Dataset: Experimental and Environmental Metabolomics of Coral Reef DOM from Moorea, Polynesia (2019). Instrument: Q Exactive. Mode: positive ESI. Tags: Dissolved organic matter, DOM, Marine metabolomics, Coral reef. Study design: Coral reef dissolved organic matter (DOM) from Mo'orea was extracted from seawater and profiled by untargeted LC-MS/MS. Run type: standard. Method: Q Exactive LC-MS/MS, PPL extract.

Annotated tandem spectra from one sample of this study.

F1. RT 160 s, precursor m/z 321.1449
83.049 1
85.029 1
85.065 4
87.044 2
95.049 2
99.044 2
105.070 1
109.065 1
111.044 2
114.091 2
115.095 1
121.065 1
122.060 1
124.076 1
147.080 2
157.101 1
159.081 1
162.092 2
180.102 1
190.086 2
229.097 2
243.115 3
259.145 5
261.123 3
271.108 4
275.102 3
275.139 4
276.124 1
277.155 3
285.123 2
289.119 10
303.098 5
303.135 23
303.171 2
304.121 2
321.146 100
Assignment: The ion is C16H21N2O5+.
Fragment ions: 83.049 C5H7O+; 85.029 C4H5O2+; 85.065 C5H9O+; 87.044 C4H7O2+; 95.049 C6H7O+; 99.044 C5H7O2+; 105.070 C8H9+; 109.065 C7H9O+; 111.044 C6H7O2+; 114.091 C6H12NO+; 121.065 C8H9O+; 122.060 C7H8NO+; 124.076 C7H10NO+; 147.080 C10H11O+; 157.101 C12H13+; 159.081 C11H11O+; 162.092 C10H12NO+; 180.102 C10H14NO2+; 190.086 C11H12NO2+; 229.097 C13H13N2O2+; 259.145 C15H19N2O2+; 261.123 C14H17N2O3+; 271.108 C15H15N2O3+; 275.102 C14H15N2O4+; 275.139 C15H19N2O3+; 276.124 C15H18NO4+; 277.155 C15H21N2O3+; 285.123 C16H17N2O3+; 289.119 C15H17N2O4+; 303.135 C16H19N2O4+; 321.146 C16H21N2O5+ (precursor)

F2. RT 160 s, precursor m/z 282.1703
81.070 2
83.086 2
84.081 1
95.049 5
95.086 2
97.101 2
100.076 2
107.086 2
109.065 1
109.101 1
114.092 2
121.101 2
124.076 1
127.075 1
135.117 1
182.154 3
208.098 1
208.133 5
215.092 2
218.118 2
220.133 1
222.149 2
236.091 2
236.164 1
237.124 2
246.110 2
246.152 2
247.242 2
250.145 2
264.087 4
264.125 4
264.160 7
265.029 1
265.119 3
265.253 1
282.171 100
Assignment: The ion is C15H24NO4+.
Fragment ions: 81.070 C6H9+; 83.086 C6H11+; 84.081 C5H10N+; 95.049 C6H7O+; 95.086 C7H11+; 97.101 C7H13+; 100.076 C5H10NO+; 107.086 C8H11+; 109.065 C7H9O+; 109.101 C8H13+; 114.092 C6H12NO+; 121.101 C9H13+; 124.076 C7H10NO+; 127.075 C7H11O2+; 135.117 C10H15+; 182.154 C11H20NO+; 208.133 C12H18NO2+; 218.118 C13H16NO2+; 220.133 C13H18NO2+; 222.149 C13H20NO2+; 236.164 C14H22NO2+; 250.145 C14H20NO3+; 264.160 C15H22NO3+; 282.171 C15H24NO4+ (precursor)

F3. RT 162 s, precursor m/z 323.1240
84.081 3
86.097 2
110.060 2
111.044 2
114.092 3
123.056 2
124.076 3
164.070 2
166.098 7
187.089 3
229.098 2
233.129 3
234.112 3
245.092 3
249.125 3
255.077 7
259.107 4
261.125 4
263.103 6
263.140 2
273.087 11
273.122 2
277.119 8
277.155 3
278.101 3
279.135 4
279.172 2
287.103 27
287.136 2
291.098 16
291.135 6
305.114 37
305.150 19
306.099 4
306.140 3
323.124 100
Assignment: The ion is C15H19N2O6+.
Fragment ions: 84.081 C5H10N+; 86.097 C5H12N+; 110.060 C6H8NO+; 111.044 C6H7O2+; 114.092 C6H12NO+; 123.056 C6H7N2O+; 124.076 C7H10NO+; 164.070 C9H10NO2+; 233.129 C13H17N2O2+; 234.112 C13H16NO3+; 245.092 C13H13N2O3+; 255.077 C14H11N2O3+; 259.107 C14H15N2O3+; 263.103 C13H15N2O4+; 273.087 C14H13N2O4+; 277.119 C14H17N2O4+; 279.135 C14H19N2O4+; 287.103 C15H15N2O4+; 291.098 C14H15N2O5+; 305.114 C15H17N2O5+; 323.124 C15H19N2O6+ (precursor)

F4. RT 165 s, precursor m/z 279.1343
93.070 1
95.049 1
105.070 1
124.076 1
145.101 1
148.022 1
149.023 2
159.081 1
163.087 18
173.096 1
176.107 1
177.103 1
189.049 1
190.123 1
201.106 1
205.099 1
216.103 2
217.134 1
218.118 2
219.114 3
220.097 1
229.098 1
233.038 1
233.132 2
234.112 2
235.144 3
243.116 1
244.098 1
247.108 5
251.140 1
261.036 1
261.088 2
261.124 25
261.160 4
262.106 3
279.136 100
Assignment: The ion is C14H19N2O4+.
Fragment ions: 149.023 C8H5O3+; 163.087 C9H11N2O+; 216.103 C13H14NO2+; 217.134 C13H17N2O+; 218.118 C13H16NO2+; 229.098 C13H13N2O2+; 234.112 C13H16NO3+; 235.144 C13H19N2O2+; 244.098 C14H14NO3+; 247.108 C13H15N2O3+; 261.124 C14H17N2O3+; 279.136 C14H19N2O4+ (precursor)

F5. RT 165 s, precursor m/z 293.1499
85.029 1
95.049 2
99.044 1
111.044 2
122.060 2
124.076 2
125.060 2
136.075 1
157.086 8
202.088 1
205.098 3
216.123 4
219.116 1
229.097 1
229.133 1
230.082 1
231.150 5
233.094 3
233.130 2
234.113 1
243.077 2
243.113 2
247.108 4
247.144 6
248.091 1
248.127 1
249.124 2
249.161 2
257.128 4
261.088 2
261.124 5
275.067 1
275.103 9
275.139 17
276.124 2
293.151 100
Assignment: The ion is C15H21N2O4+.
Fragment ions: 85.029 C4H5O2+; 95.049 C6H7O+; 99.044 C5H7O2+; 111.044 C6H7O2+; 122.060 C7H8NO+; 124.076 C7H10NO+; 125.060 C7H9O2+; 136.075 C8H10NO+; 157.086 C8H13O3+; 216.123 C10H18NO4+; 229.097 C13H13N2O2+; 229.133 C14H17N2O+; 230.082 C13H12NO3+; 231.150 C14H19N2O+; 234.113 C13H16NO3+; 243.113 C14H15N2O2+; 247.108 C13H15N2O3+; 247.144 C14H19N2O2+; 249.124 C13H17N2O3+; 249.161 C14H21N2O2+; 257.128 C15H17N2O2+; 261.124 C14H17N2O3+; 275.139 C15H19N2O3+; 293.151 C15H21N2O4+ (precursor)
